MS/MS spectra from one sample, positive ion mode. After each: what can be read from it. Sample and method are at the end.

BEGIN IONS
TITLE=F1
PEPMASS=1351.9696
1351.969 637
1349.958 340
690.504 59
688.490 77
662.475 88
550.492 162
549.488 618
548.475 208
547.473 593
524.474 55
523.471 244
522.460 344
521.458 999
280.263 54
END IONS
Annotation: Unknown. Observed at 917 s.

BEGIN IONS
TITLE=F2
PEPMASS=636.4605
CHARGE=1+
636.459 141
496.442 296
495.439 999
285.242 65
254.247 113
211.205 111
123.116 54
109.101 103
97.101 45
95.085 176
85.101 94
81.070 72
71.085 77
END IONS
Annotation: Level 3: PE 28:0 | C33H66NO8P | [M+H]+. Observed at 892 s.

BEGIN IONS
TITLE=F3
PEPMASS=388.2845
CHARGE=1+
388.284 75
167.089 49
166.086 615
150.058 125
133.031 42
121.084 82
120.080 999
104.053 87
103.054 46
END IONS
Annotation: Likely formula C24H37NO3 ([M+H]+, ion C24H38NO3+). Class: Carboxylic acids and derivatives. Observed at 903 s.

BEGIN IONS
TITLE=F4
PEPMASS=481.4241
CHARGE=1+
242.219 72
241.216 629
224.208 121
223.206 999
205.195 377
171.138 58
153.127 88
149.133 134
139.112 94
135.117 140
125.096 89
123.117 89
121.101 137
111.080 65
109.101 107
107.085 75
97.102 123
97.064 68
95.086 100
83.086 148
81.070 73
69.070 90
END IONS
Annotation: The ion is C30H57O4+. Observed at 896 s.

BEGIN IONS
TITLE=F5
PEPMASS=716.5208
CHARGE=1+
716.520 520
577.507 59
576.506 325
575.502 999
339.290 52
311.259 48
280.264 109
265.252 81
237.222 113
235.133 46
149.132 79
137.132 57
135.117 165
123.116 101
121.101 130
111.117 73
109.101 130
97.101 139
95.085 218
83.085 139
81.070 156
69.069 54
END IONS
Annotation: Lipid: PE 34:2 (C39H74NO8P, [M+H]+). Observed at 899 s.

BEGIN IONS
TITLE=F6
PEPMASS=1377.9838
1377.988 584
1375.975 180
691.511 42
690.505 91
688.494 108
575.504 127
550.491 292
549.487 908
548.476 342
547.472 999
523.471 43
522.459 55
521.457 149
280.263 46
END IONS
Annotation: No confident match or formula. Observed at 918 s.

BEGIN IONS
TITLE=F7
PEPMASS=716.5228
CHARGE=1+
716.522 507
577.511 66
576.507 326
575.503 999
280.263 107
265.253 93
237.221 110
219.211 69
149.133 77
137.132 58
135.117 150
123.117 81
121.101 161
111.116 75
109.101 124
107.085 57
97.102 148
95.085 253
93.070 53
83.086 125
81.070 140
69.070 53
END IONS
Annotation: phosphatidylethanolamine; PE 34:2; C39H74NO8P; [M+H]+. Observed at 898 s.

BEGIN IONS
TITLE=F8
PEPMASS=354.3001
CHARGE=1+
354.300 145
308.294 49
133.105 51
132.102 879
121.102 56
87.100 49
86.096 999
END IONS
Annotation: Likely formula C21H39NO3 ([M+H]+, ion C21H40NO3+). Class: Carboxylic acids and derivatives. Observed at 896 s.

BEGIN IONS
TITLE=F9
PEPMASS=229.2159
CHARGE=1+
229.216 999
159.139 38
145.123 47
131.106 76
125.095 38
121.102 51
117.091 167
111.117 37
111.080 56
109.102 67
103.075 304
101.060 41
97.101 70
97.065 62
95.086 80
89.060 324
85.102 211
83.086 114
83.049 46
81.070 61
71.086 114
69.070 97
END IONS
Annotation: Likely formula C14H28O2 ([M+H]+, ion C14H29O2+). Class: Fatty Acyls. Observed at 917 s.
Chance of each structure for C14H28O2 [M+H]+: Ethyl dodecanoate, CCCCCCCCCCCC(=O)OCC 0.08 | Myristic acid, CCCCCCCCCCCCCC(=O)O 0.07 | none of these 0.85

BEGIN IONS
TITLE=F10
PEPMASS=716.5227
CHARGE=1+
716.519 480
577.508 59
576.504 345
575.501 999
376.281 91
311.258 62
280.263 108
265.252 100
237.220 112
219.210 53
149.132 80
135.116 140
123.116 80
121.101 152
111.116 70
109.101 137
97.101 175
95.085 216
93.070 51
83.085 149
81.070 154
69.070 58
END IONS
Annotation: Fragments are those of a phosphatidylethanolamine. Mass fits PE 34:2, C39H74NO8P, as [M+H]+. Sum composition; the individual chains are not resolved. Observed at 913 s.

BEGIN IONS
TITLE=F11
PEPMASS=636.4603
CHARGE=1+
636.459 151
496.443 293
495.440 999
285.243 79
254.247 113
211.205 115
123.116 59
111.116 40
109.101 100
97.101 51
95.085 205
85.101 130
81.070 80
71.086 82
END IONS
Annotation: phosphatidylethanolamine; PE 28:0; C33H66NO8P; [M+H]+. Observed at 905 s.

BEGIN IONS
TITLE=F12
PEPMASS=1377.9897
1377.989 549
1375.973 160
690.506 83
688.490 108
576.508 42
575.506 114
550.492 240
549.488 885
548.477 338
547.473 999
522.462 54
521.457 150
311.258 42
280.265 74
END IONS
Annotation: Unassigned. Observed at 911 s.

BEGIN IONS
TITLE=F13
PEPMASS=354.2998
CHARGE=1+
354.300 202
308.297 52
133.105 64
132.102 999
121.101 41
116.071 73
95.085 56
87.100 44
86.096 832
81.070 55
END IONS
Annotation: Likely formula C21H39NO3 ([M+H]+, ion C21H40NO3+). Class: Carboxylic acids and derivatives. Observed at 895 s.

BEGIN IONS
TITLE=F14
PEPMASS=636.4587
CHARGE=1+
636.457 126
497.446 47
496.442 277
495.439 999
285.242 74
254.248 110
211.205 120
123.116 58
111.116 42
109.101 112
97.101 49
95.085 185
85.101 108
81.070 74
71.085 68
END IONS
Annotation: PE 28:0, C33H66NO8P, [M+H]+; phosphatidylethanolamine by its class-specific fragments. Observed at 906 s.

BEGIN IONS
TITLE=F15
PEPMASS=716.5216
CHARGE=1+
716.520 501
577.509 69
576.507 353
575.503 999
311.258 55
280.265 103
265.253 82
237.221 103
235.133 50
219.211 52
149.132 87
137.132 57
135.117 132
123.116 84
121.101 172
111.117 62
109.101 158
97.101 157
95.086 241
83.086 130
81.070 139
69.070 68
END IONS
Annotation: Level 3: PE 34:2 | C39H74NO8P | [M+H]+. Observed at 901 s.

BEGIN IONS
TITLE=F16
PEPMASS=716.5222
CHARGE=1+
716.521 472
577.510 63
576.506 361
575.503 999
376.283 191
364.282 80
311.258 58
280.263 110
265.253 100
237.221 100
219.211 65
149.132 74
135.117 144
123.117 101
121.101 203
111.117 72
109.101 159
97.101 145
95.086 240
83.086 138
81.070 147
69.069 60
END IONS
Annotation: Lipid: PE 34:2 (C39H74NO8P, [M+H]+). Sum composition; the individual chains are not resolved. Observed at 916 s.

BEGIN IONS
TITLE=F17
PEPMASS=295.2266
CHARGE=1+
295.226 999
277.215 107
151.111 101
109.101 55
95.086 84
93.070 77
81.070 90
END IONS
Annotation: The ion is C18H31O3+. Observed at 902 s.

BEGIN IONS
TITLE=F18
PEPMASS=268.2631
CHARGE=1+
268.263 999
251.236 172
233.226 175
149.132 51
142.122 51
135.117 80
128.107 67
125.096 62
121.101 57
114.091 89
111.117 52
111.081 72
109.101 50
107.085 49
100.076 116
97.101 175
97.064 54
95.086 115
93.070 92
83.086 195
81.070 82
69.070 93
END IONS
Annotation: The ion is C17H34NO+. Class: Fatty Acyls. Observed at 899 s.

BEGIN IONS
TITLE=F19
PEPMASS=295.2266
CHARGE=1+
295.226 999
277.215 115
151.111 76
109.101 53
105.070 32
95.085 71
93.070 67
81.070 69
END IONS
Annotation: Likely formula C18H30O3 ([M+H]+, ion C18H31O3+). Observed at 903 s.

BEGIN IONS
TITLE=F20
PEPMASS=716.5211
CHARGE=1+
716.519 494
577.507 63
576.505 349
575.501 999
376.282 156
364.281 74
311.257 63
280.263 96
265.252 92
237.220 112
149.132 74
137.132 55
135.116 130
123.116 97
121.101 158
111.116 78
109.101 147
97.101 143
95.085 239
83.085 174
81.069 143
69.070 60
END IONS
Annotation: PE 34:2, C39H74NO8P, [M+H]+; phosphatidylethanolamine by its class-specific fragments. Sum composition; the individual chains are not resolved. Observed at 915 s.

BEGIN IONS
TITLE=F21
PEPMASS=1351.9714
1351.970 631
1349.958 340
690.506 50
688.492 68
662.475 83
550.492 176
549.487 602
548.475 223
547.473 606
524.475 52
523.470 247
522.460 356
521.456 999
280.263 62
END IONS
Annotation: No confident match or formula. Observed at 912 s.

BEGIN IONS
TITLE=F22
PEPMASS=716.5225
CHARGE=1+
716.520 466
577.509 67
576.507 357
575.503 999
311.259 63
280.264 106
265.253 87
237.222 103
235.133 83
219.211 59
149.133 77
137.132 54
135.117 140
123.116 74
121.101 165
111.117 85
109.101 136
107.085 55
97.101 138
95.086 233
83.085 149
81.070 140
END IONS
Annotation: Level 3: PE 34:2 | C39H74NO8P | [M+H]+. Observed at 895 s.

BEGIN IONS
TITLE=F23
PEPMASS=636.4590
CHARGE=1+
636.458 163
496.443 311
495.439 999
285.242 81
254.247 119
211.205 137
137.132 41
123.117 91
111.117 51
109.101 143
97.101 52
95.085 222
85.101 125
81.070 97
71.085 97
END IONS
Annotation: Fragments are those of a phosphatidylethanolamine. Mass fits PE 28:0, C33H66NO8P, as [M+H]+. Observed at 908 s.

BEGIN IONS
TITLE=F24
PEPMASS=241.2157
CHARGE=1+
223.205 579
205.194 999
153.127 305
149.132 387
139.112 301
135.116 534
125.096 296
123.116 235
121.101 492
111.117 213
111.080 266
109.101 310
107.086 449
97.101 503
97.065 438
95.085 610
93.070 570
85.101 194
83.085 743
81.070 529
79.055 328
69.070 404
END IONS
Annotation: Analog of Lactobacillic acid (CCCCCCC1CC1CCCCCCCCCC(=O)O); mass difference -56.0626, -C4H8. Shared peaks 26, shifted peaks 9. That gives C15H28O2 ([M+H]+). Treat the relationship as a lead only. Observed at 895 s.

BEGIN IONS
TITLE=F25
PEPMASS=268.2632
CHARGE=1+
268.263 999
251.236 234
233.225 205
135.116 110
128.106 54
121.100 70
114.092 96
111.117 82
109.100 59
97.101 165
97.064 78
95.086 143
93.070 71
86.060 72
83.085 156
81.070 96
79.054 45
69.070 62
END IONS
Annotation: Likely formula C17H33NO ([M+H]+, ion C17H34NO+). Class: Fatty Acyls. Observed at 914 s.

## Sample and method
The study covers: Burkholderia thailandensis E264, Vibrio coralliilyticus, Pseudoalteromonas
Mass spectrometer: impact II
Study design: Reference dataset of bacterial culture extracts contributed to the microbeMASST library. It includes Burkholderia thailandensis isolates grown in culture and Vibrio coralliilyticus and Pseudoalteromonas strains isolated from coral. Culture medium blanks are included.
Run details: extract: dried (lyophilized) material; material: bacterial culture from coral isolate
